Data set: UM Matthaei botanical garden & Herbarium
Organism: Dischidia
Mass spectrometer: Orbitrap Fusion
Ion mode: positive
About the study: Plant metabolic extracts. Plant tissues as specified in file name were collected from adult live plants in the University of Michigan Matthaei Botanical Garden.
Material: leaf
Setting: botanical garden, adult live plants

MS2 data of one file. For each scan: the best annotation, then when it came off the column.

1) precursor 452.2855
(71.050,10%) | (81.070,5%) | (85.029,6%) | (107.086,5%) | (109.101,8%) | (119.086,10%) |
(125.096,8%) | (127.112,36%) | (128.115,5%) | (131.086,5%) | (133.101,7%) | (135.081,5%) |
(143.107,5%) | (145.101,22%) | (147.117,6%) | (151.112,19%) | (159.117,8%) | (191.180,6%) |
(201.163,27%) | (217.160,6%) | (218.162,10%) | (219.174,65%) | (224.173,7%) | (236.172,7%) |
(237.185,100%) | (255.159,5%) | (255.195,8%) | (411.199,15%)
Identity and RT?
C21H42NO9+; most likely C21H38O9 as [M+NH4]+. No structure assigned. Estimated probability 0.98. Retention time: 3.98 min.
Annotated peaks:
- 255.195: C15H27O3+ loss of C6H15NO6
- 237.185: C15H25O2+
- 219.174: C15H23O+
- 217.160: C15H21O+
- 201.163: C15H21+
- 191.180: C14H23+
- 159.117: C12H15+
- 151.112: C10H15O+
- 147.117: C11H15+
- 145.101: C11H13+
- 143.107: C8H15O2+
- 135.081: C9H11O+
- 133.101: C10H13+
- 131.086: C10H11+
- 127.112: C8H15O+
- 125.096: C8H13O+
- 119.086: C9H11+
- 109.101: C8H13+
- 107.086: C8H11+
- 85.029: C4H5O2+
- 81.070: C6H9+
- 71.050: C4H7O+

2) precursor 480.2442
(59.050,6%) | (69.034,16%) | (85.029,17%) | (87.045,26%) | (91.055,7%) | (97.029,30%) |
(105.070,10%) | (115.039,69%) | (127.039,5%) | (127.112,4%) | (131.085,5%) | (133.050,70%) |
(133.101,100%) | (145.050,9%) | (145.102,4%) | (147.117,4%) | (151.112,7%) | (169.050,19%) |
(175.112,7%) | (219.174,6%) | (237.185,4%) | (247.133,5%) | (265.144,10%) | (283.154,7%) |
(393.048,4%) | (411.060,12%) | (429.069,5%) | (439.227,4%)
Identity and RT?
C21H38NO11+; most likely C21H34O11 as [M+NH4]+. No structure assigned. Estimated probability 0.96. Retention time: 3.97 min.
Annotated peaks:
- 283.154: C15H23O5+ loss of C6H15NO6
- 247.133: C15H19O3+
- 237.185: C15H25O2+
- 219.174: C15H23O+
- 175.112: C12H15O+
- 169.050: C8H9O4+
- 151.112: C10H15O+
- 145.102: C11H13+
- 145.050: C6H9O4+
- 133.101: C10H13+
- 133.050: C5H9O4+
- 131.085: C10H11+
- 127.039: C6H7O3+
- 115.039: C5H7O3+
- 105.070: C8H9+
- 97.029: C5H5O2+
- 91.055: C7H7+
- 87.045: C4H7O2+
- 85.029: C4H5O2+
- 69.034: C4H5O+
- 59.050: C3H7O+

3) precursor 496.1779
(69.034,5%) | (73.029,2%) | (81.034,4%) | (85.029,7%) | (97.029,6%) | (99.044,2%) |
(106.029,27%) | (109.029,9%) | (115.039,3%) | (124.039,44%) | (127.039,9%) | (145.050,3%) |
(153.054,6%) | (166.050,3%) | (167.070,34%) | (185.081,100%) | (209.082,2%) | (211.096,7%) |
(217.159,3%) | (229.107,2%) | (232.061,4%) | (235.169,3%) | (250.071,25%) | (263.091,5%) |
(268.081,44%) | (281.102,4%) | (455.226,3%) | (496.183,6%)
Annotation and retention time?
C23H30NO11+; most likely C23H29NO11 as [M+H]+. No structure assigned. Estimated probability 0.91. Retention time: 3.61 min.
Annotated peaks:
- 496.183: C23H30NO11+ (precursor)
- 281.102: C14H17O6+
- 268.081: C12H14NO6+
- 263.091: C14H15O5+
- 250.071: C12H12NO5+
- 232.061: C12H10NO4+
- 211.096: C11H15O4+
- 185.081: C9H13O4+
- 167.070: C9H11O3+
- 153.054: C8H9O3+
- 127.039: C6H7O3+
- 124.039: C6H6NO2+
- 109.029: C6H5O2+
- 106.029: C6H4NO+
- 97.029: C5H5O2+
- 85.029: C4H5O2+
- 81.034: C5H5O+
- 69.034: C4H5O+
Structure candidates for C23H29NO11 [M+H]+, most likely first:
- COc1cc(CC(O)CO)cc(OC)c1OC1OC(COC(=O)c2cccnc2)C(O)C(O)C1O (in silico): 13%
- not listed: 87%

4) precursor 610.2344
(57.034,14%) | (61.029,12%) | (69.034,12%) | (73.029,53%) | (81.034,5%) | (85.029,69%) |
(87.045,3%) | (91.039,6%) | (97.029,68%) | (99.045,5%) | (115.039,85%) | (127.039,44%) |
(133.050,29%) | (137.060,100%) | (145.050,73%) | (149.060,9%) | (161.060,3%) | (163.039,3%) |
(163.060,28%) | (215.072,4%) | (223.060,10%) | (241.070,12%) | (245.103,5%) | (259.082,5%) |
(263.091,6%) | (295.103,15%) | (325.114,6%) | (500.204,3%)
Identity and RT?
C25H40NO16+; most likely C25H36O16 as [M+NH4]+. No structure assigned. Estimated probability 0.99. Retention time: 3.69 min.
Annotated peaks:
- 325.114: C12H21O10+
- 295.103: C11H19O9+
- 263.091: C14H15O5+
- 259.082: C11H15O7+
- 245.103: C11H17O6+
- 241.070: C11H13O6+
- 223.060: C11H11O5+
- 163.060: C6H11O5+
- 149.060: C9H9O2+
- 145.050: C6H9O4+
- 137.060: C8H9O2+
- 133.050: C5H9O4+
- 127.039: C6H7O3+
- 115.039: C5H7O3+
- 99.045: C5H7O2+
- 97.029: C5H5O2+
- 91.039: C3H7O3+
- 85.029: C4H5O2+
- 81.034: C5H5O+
- 73.029: C3H5O2+
- 69.034: C4H5O+
- 61.029: C2H5O2+
- 57.034: C3H5O+

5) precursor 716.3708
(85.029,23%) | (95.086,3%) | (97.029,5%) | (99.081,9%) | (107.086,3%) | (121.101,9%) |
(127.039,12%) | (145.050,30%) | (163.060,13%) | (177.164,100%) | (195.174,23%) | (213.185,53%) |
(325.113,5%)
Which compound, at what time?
C31H58NO17+; most likely C31H54O17 as [M+NH4]+. No structure assigned. Estimated probability 0.99. Retention time: 3.79 min.
Annotated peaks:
- 325.113: C12H21O10+
- 213.185: C13H25O2+
- 195.174: C13H23O+
- 177.164: C13H21+
- 163.060: C6H11O5+
- 145.050: C6H9O4+
- 127.039: C6H7O3+
- 121.101: C9H13+
- 99.081: C6H11O+
- 97.029: C5H5O2+
- 85.029: C4H5O2+

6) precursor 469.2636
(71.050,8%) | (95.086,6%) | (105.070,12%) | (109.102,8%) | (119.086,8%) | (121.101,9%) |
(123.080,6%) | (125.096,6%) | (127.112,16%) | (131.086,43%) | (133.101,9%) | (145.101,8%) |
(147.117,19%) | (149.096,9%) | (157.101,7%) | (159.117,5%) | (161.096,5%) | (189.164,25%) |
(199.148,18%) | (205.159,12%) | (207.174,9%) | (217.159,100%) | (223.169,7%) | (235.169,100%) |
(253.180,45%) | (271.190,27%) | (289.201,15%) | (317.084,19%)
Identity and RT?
C21H41O11+; most likely C21H40O11 as [M+H]+. No structure assigned. Estimated probability 0.99. Retention time: 3.93 min.
Annotated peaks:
- 289.201: C15H29O5+ loss of C6H12O6
- 271.190: C15H27O4+ loss of C6H14O7
- 253.180: C15H25O3+
- 235.169: C15H23O2+
- 223.169: C14H23O2+
- 217.159: C15H21O+
- 207.174: C14H23O+
- 205.159: C14H21O+
- 199.148: C15H19+
- 189.164: C14H21+
- 161.096: C11H13O+
- 159.117: C12H15+
- 157.101: C12H13+
- 149.096: C10H13O+
- 147.117: C11H15+
- 145.101: C11H13+
- 133.101: C10H13+
- 131.086: C10H11+
- 127.112: C8H15O+
- 125.096: C8H13O+
- 123.080: C8H11O+
- 121.101: C9H13+
- 119.086: C9H11+
- 109.102: C8H13+
- 105.070: C8H9+
- 95.086: C7H11+
- 71.050: C4H7O+

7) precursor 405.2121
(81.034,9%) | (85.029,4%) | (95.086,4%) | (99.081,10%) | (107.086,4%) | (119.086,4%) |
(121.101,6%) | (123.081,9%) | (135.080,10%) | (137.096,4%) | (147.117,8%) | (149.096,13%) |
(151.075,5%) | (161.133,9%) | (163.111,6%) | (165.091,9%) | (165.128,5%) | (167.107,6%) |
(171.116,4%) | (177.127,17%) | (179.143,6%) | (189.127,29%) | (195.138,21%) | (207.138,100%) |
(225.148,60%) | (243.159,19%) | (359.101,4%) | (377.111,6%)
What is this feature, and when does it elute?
C19H33O9+; most likely C19H32O9 as [M+H]+. No structure assigned. Estimated probability 0.93. Retention time: 3.43 min.
Annotated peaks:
- 243.159: C13H23O4+ loss of C6H10O5
- 225.148: C13H21O3+ loss of C6H12O6
- 207.138: C13H19O2+ loss of C6H14O7
- 195.138: C12H19O2+
- 189.127: C13H17O+
- 179.143: C12H19O+
- 177.127: C12H17O+
- 171.116: C13H15+
- 167.107: C10H15O2+
- 165.128: C11H17O+
- 165.091: C10H13O2+
- 163.111: C11H15O+
- 161.133: C12H17+
- 151.075: C9H11O2+
- 149.096: C10H13O+
- 147.117: C11H15+
- 137.096: C9H13O+
- 135.080: C9H11O+
- 123.081: C8H11O+
- 121.101: C9H13+
- 119.086: C9H11+
- 99.081: C6H11O+
- 81.034: C5H5O+

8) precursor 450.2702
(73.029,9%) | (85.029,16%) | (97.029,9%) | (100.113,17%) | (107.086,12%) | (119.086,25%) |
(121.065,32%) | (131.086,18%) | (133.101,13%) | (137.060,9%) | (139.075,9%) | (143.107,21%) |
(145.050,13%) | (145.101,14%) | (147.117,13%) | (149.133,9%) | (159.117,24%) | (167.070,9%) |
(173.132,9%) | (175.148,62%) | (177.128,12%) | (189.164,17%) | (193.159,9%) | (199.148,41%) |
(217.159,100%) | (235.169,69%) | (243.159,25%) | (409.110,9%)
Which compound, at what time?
C21H40NO9+; most likely C21H36O9 as [M+NH4]+. No structure assigned. Estimated probability 0.99. Retention time: 3.57 min.
Annotated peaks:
- 243.159: C13H23O4+
- 235.169: C15H23O2+
- 217.159: C15H21O+
- 199.148: C15H19+
- 193.159: C13H21O+
- 189.164: C14H21+
- 177.128: C12H17O+
- 175.148: C13H19+
- 173.132: C13H17+
- 167.070: C9H11O3+
- 159.117: C12H15+
- 149.133: C11H17+
- 147.117: C11H15+
- 145.101: C11H13+
- 145.050: C6H9O4+
- 143.107: C8H15O2+
- 139.075: C8H11O2+
- 137.060: C8H9O2+
- 133.101: C10H13+
- 131.086: C10H11+
- 121.065: C8H9O+
- 119.086: C9H11+
- 107.086: C8H11+
- 97.029: C5H5O2+
- 85.029: C4H5O2+
- 73.029: C3H5O2+
Structure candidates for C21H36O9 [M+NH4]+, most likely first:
- CC1C(=O)CC2C1CC(C(C)(C)OC1OC(CO)C(O)C(O)C1O)CCC2(O)CO: 19%
- C=C(C)C1(O)CC2C(C)(CCC(O)C2(C)OC2OC(CO)C(O)C(O)C2O)CC1O: 3%
- not listed: 78%

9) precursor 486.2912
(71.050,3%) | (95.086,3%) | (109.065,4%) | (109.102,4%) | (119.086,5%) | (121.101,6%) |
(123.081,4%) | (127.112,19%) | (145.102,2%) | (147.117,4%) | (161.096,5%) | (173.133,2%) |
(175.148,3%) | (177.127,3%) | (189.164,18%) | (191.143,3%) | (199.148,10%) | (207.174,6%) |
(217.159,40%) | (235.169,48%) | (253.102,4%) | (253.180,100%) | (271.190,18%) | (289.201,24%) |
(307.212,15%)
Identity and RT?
Ion formula C21H44NO11+; adduct and structure open. Estimated probability 0.99. Retention time: 3.82 min.
Annotated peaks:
- 307.212: C15H31O6+ loss of C6H13NO5
- 289.201: C15H29O5+ loss of C6H15NO6
- 253.180: C15H25O3+
- 235.169: C15H23O2+
- 217.159: C15H21O+
- 207.174: C14H23O+
- 199.148: C15H19+
- 189.164: C14H21+
- 161.096: C11H13O+
- 147.117: C11H15+
- 127.112: C8H15O+
- 123.081: C8H11O+
- 121.101: C9H13+
- 119.086: C9H11+
- 109.102: C8H13+
- 109.065: C7H9O+

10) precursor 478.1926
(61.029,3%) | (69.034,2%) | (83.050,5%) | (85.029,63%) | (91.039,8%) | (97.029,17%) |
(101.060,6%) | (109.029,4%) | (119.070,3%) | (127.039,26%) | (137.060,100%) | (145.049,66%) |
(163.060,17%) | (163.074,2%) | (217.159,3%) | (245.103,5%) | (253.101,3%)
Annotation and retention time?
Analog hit: Orcinol gentiobioside | Cc1cc(O)cc(OC2OC(COC3OC(CO)C(O)C(O)C3O)C(O)C(O)C2O)c1 | [M+NH4]+ | delta +12.0000 | +C. (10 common, 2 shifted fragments) So [M+NH4]+ of C20H28O12. The formula is firmer than the structure. Retention time: 3.76 min.
Annotated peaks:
- 163.060: C6H11O5+
- 145.049: C6H9O4+
- 137.060: C8H9O2+
- 127.039: C6H7O3+
- 109.029: C6H5O2+
- 97.029: C5H5O2+
- 85.029: C4H5O2+
- 69.034: C4H5O+
- 61.029: C2H5O2+

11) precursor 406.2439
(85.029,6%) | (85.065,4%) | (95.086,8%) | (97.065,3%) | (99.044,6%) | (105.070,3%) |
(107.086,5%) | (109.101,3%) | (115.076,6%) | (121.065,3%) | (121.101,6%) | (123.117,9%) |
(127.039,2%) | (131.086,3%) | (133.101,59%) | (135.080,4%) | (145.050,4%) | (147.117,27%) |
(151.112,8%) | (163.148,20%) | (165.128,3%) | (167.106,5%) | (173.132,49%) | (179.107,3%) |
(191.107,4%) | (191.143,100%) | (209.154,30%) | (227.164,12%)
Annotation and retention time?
C19H36NO8+; most likely C19H32O8 as [M+NH4]+. No structure assigned. Estimated probability 0.95. Retention time: 3.91 min.
Annotated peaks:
- 227.164: C13H23O3+ loss of C6H13NO5
- 209.154: C13H21O2+ loss of C6H15NO6
- 191.143: C13H19O+
- 173.132: C13H17+
- 167.106: C10H15O2+
- 163.148: C12H19+
- 151.112: C10H15O+
- 147.117: C11H15+
- 145.050: C6H9O4+
- 133.101: C10H13+
- 123.117: C9H15+
- 121.101: C9H13+
- 115.076: C6H11O2+
- 107.086: C8H11+
- 99.044: C5H7O2+
- 95.086: C7H11+
- 85.065: C5H9O+
- 85.029: C4H5O2+

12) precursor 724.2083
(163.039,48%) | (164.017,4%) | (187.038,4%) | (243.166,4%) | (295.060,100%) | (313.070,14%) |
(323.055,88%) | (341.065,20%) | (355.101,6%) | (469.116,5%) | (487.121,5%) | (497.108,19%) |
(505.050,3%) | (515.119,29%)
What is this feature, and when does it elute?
C32H38NO18+; most likely C32H34O18 as [M+NH4]+. No structure assigned. Estimated probability 0.94. Retention time: 3.73 min.
Annotated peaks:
- 515.119: C25H23O12+
- 497.108: C25H21O11+
- 355.101: C16H19O9+
- 341.065: C18H13O7+
- 323.055: C18H11O6+
- 313.070: C17H13O6+
- 295.060: C17H11O5+
- 187.038: C11H7O3+
- 163.039: C9H7O3+
Structure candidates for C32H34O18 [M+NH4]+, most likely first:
- O=C(OC1CC(O)(C(=O)O)CC(O)C1O)C1=Cc2cc(O)c(O)cc2C(c2ccc(O)c(O)c2)C1C(=O)OC1CC(O)(C(=O)O)CC(O)C1O: 23%
- O=C(C=Cc1ccc(O)c2c1C(C(=O)OC1CC(O)(C(=O)O)CC(O)C1O)C(c1ccc(O)c(O)c1)O2)OC1CC(O)(C(=O)O)CC(O)C1O: 13%
- O=C(C=Cc1cc(O)c2c(c1)C(C(=O)OC1CC(O)(C(=O)O)CC(O)C1O)C(c1ccc(O)c(O)c1)O2)OC1CC(O)(C(=O)O)CC(O)C1O: 12%
- O=C(C=Cc1cc(O)c(O)cc1-c1cc(O)c(O)cc1C=CC(=O)OC1CC(O)(C(=O)O)CC(O)C1O)OC1CC(O)(C(=O)O)CC(O)C1O: 6%
- not listed: 46%

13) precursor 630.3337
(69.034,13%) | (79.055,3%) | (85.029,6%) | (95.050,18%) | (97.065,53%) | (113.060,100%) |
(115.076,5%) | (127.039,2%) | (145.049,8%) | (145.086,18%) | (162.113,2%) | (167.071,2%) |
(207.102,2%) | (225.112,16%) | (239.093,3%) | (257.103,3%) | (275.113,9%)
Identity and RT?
C27H52NO15+; most likely C27H48O15 as [M+NH4]+. No structure assigned. Estimated probability 1.00. Retention time: 3.92 min.
Annotated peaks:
- 275.113: C12H19O7+
- 225.112: C12H17O4+
- 145.086: C7H13O3+
- 145.049: C6H9O4+
- 115.076: C6H11O2+
- 113.060: C6H9O2+
- 97.065: C6H9O+
- 95.050: C6H7O+
- 85.029: C4H5O2+
- 69.034: C4H5O+

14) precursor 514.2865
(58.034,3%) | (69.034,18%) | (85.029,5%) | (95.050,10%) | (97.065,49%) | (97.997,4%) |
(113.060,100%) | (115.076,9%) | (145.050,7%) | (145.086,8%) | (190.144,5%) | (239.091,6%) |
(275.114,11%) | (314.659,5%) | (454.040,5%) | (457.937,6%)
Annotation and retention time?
C22H44NO12+; most likely C22H40O12 as [M+NH4]+. No structure assigned. Likely class: Organooxygen compounds. Estimated probability 0.96. Retention time: 3.09 min.
Annotated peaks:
- 275.114: C12H19O7+
- 239.091: C12H15O5+
- 190.144: C9H20NO3+
- 145.086: C7H13O3+
- 145.050: C6H9O4+
- 115.076: C6H11O2+
- 113.060: C6H9O2+
- 97.065: C6H9O+
- 95.050: C6H7O+
- 85.029: C4H5O2+
- 69.034: C4H5O+

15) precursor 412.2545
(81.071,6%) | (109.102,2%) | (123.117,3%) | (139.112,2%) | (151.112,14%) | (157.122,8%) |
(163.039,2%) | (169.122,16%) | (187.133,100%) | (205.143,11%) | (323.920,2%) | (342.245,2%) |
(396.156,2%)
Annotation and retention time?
C18H38NO9+; most likely C18H34O9 as [M+NH4]+. No structure assigned. Estimated probability 0.91. Retention time: 3.34 min.
Annotated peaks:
- 205.143: C10H21O4+
- 187.133: C10H19O3+
- 169.122: C10H17O2+
- 157.122: C9H17O2+
- 151.112: C10H15O+
- 81.071: C6H9+

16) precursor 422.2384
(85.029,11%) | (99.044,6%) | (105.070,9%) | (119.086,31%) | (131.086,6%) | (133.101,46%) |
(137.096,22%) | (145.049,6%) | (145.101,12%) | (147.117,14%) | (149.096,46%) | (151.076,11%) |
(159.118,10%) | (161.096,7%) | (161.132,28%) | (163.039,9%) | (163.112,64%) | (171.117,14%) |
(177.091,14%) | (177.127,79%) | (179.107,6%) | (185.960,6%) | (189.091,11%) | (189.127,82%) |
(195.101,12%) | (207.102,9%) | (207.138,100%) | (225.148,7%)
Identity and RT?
Ion formula C19H36NO9+; adduct and structure open. Estimated probability 0.93. Retention time: 3.30 min.
Annotated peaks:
- 225.148: C13H21O3+ loss of C6H15NO6
- 207.138: C13H19O2+
- 207.102: C12H15O3+
- 195.101: C11H15O3+
- 189.127: C13H17O+
- 189.091: C12H13O2+
- 179.107: C11H15O2+
- 177.127: C12H17O+
- 177.091: C11H13O2+
- 171.117: C13H15+
- 163.112: C11H15O+
- 163.039: C9H7O3+
- 161.132: C12H17+
- 161.096: C11H13O+
- 159.118: C12H15+
- 151.076: C9H11O2+
- 149.096: C10H13O+
- 147.117: C11H15+
- 145.101: C11H13+
- 145.049: C6H9O4+
- 137.096: C9H13O+
- 133.101: C10H13+
- 131.086: C10H11+
- 119.086: C9H11+
- 105.070: C8H9+
- 99.044: C5H7O2+
- 85.029: C4H5O2+

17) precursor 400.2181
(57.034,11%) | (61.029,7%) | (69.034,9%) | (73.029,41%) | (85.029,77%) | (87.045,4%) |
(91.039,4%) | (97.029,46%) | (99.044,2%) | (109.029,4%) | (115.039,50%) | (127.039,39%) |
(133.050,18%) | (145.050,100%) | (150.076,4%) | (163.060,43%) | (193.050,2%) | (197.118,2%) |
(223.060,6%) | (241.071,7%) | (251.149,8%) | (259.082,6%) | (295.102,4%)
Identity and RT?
C16H34NO10+; most likely C16H30O10 as [M+NH4]+. No structure assigned. Likely class: Fatty Acyls. Estimated probability 0.98. Retention time: 3.85 min.
Annotated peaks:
- 251.149: C11H23O6+ loss of C5H11NO4
- 163.060: C6H11O5+
- 150.076: C5H12NO4+
- 145.050: C6H9O4+
- 133.050: C5H9O4+
- 127.039: C6H7O3+
- 115.039: C5H7O3+
- 109.029: C6H5O2+
- 97.029: C5H5O2+
- 85.029: C4H5O2+
- 73.029: C3H5O2+
- 69.034: C4H5O+
- 61.029: C2H5O2+
- 57.034: C3H5O+
Structure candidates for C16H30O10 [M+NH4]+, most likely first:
- CC(C)CCOC1OC(COC2OCC(O)C(O)C2O)C(O)C(O)C1O: 13%
- CCCCCOC1OC(COC2OCC(O)C(O)C2O)C(O)C(O)C1O (in silico): 7%
- not listed: 80%

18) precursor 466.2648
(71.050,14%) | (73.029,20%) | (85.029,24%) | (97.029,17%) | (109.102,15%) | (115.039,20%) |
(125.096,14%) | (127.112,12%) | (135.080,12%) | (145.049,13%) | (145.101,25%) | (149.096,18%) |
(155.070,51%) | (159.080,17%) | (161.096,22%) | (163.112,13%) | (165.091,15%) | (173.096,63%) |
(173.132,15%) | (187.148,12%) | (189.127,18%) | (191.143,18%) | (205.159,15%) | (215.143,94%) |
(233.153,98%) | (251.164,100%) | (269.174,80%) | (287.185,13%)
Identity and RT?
C21H36O10, [M+NH4]+: Atractyloside A or an isomer (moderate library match). CC(C)(OC1OC(CO)C(O)C(O)C1O)C1CCC(O)(CO)C2CC(=O)C(C)(O)C2C1. Retention time: 3.88 min.
Annotated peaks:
- 269.174: C15H25O4+ loss of C6H15NO6
- 251.164: C15H23O3+
- 233.153: C15H21O2+
- 215.143: C15H19O+
- 205.159: C14H21O+
- 191.143: C13H19O+
- 187.148: C14H19+
- 173.132: C13H17+
- 173.096: C12H13O+
- 161.096: C11H13O+
- 159.080: C11H11O+
- 149.096: C10H13O+
- 145.101: C11H13+
- 135.080: C9H11O+
- 109.102: C8H13+
- 85.029: C4H5O2+
